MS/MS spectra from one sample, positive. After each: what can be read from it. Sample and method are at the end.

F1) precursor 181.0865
+, ≤ 5 %: 93.0691 [C7H9+ loss of C3H4O3]
++, 5–25 %: 163.1111,163.0750 [C10H11O2+ loss of H2O],153.0900 [C9H13O2+ loss of CO],153.0534 [C8H9O3+ loss of C2H4],139.0744 [C8H11O2+ loss of C2H2O],135.0796 [C9H11O+ loss of CH2O2],121.1005,121.0637 [C8H9O+ loss of C2H4O2]
++++, > 60 %: 181.0848 [C10H13O3+ (precursor)]
ID: Ion C10H13O3+, likely [M+H]+ of C10H12O3; structure open. It comes off at 2 s.

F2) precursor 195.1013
++, 5–25 %: 177.1264,177.0902 [C11H13O2+ loss of H2O],177.0535,167.1051 [C10H15O2+ loss of CO],167.0699 [C9H11O3+ loss of C2H4],153.0901 [C9H13O2+ loss of C2H2O],149.0952 [C10H13O+ loss of CH2O2],149.0588 [C9H9O2+ loss of C2H6O],135.0801 [C9H11O+ loss of C2H4O2]
++++, > 60 %: 195.1007 [C11H15O3+ (precursor)]
ID: Ion C11H15O3+, likely [M+H]+ of C11H14O3; structure open. It comes off at 11 s.

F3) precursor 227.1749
+, ≤ 5 %: 199.1123,197.2362,197.2187,167.0700,149.0596,83.0853,65.0328
+++, 25–60 %: 209.1639 [C12H21N2O+ loss of H2O],100.1115 [C6H14N+ loss of C6H9NO2]
++++, > 60 %: 227.1745 [C12H23N2O2+ (precursor)]
ID: Ion formula C12H23N2O2+; adduct and structure open. It comes off at 13 s.

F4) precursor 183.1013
+, ≤ 5 %: 165.0540,137.0957 [C9H13O+ loss of CH2O2],123.0434 [C7H7O2+ loss of C3H8O],109.0644 [C7H9O+ loss of C3H6O2],95.0485
++, 5–25 %: 183.1037,165.0903 [C10H13O2+ loss of H2O],137.0589 [C8H9O2+ loss of C2H6O],123.0800 [C8H11O+ loss of C2H4O2]
++++, > 60 %: 105.0329 [C7H5O+ loss of C3H10O2]
ID: Ion C10H15O3+, likely [M+H]+ of C10H14O3; structure open. It comes off at 16 s.

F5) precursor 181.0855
++, 5–25 %: 163.1114,163.0743 [C10H11O2+ loss of H2O],163.0386,153.0904 [C9H13O2+ loss of CO],153.0545 [C8H9O3+ loss of C2H4],139.0744 [C8H11O2+ loss of C2H2O],135.0798 [C9H11O+ loss of CH2O2],121.0644 [C8H9O+ loss of C2H4O2],107.0850 [C8H11+ loss of C2H2O3]
++++, > 60 %: 181.0851 [C10H13O3+ (precursor)]
ID: Ion C10H13O3+, likely [M+H]+ of C10H12O3; structure open. It comes off at 19 s.

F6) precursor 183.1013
+, ≤ 5 %: 155.0858,137.0959 [C9H13O+ loss of CH2O2],123.0439,95.0860,95.0490
++, 5–25 %: 183.1022 [C10H15O3+ (precursor)],165.0906 [C10H13O2+ loss of H2O],137.0589 [C8H9O2+ loss of C2H6O],123.0800 [C8H11O+ loss of C2H4O2]
++++, > 60 %: 105.0329 [C7H5O+ loss of C3H10O2]
ID: Ion C10H15O3+, likely [M+H]+ of C10H14O3; structure open. It comes off at 21 s.

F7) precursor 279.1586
+++, 25–60 %: 201.0906 [C13H13O2+ loss of C3H10O2],167.0320 [C8H7O4+ loss of C8H16],156.1649,121.0636 [C8H9O+ loss of C8H14O3],87.9056,72.9501,57.0312
++++, > 60 %: 279.1579 [C16H23O4+ (precursor)],261.1467 [C16H21O3+ loss of H2O]
ID: Ion formula C16H23O4+; adduct and structure open. It comes off at 25 s.
Possible structures for C16H22O4 [M+H]+ (probability): de-O-methyllasiodiplodin, CC1CCCCCCCc2cc(O)cc(O)c2C(=O)O1, p=9%; CCC(C)(O)C1CCc2c(O)c(O)c(=O)cc(C)c2C1, p=3%; none of these, p=88%

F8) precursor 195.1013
++, 5–25 %: 177.1260,177.0531,167.0692 [C9H11O3+ loss of C2H4],153.0901 [C9H13O2+ loss of C2H2O],149.0951 [C10H13O+ loss of CH2O2],149.0590 [C9H9O2+ loss of C2H6O],135.1160,135.0796 [C9H11O+ loss of C2H4O2]
+++, 25–60 %: 177.0902 [C11H13O2+ loss of H2O]
++++, > 60 %: 195.1006 [C11H15O3+ (precursor)]
ID: Ion C11H15O3+, likely [M+H]+ of C11H14O3; structure open. It comes off at 25 s.

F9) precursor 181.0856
++, 5–25 %: 163.1104,163.0742 [C10H11O2+ loss of H2O],163.0367,153.0898 [C9H13O2+ loss of CO],153.0535 [C8H9O3+ loss of C2H4],139.0752 [C8H11O2+ loss of C2H2O],135.0799 [C9H11O+ loss of CH2O2],121.0642 [C8H9O+ loss of C2H4O2],107.0849 [C8H11+ loss of C2H2O3]
++++, > 60 %: 181.0845 [C10H13O3+ (precursor)]
ID: Ion C10H13O3+, likely [M+H]+ of C10H12O3; structure open. It comes off at 30 s.

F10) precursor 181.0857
++, 5–25 %: 163.0745 [C10H11O2+ loss of H2O],163.0378,153.0900 [C9H13O2+ loss of CO],153.0536 [C8H9O3+ loss of C2H4],139.0742 [C8H11O2+ loss of C2H2O],135.0795 [C9H11O+ loss of CH2O2],121.1002,121.0639 [C8H9O+ loss of C2H4O2],107.0844 [C8H11+ loss of C2H2O3]
++++, > 60 %: 181.0846 [C10H13O3+ (precursor)]
ID: Ion C10H13O3+, likely [M+H]+ of C10H12O3; structure open. It comes off at 31 s.

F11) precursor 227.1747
+, ≤ 5 %: 117.1385
+++, 25–60 %: 209.1641 [C12H21N2O+ loss of H2O]
++++, > 60 %: 227.1747 [C12H23N2O2+ (precursor)],100.1115 [C6H14N+ loss of C6H9NO2]
ID: Ion formula C12H23N2O2+; adduct and structure open. It comes off at 40 s.

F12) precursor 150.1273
+, ≤ 5 %: 105.9622
+++, 25–60 %: 91.0535 [C7H7+ loss of C3H9N]
++++, > 60 %: 150.1271 [C10H16N+ (precursor)],119.0848 [C9H11+ loss of CH5N]
ID: Ion formula C10H16N+; adduct and structure open. It comes off at 42 s.

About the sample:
Acquired on: LTQ Orbitrap Elite
Run details: run type: blank
Study: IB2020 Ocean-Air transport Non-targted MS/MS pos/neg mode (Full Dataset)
